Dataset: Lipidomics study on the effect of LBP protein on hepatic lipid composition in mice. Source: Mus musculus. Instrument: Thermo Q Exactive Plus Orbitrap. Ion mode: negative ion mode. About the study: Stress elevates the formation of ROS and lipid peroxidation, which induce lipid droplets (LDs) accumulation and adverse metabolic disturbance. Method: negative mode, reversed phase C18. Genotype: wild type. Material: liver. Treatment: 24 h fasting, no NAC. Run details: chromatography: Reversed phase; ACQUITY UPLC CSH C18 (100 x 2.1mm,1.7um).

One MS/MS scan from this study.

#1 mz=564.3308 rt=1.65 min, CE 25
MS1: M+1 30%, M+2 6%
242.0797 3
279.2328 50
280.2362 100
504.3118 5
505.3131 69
Lipid: LPC 18:2 (C26H50NO7P, [M+HCOO]-).
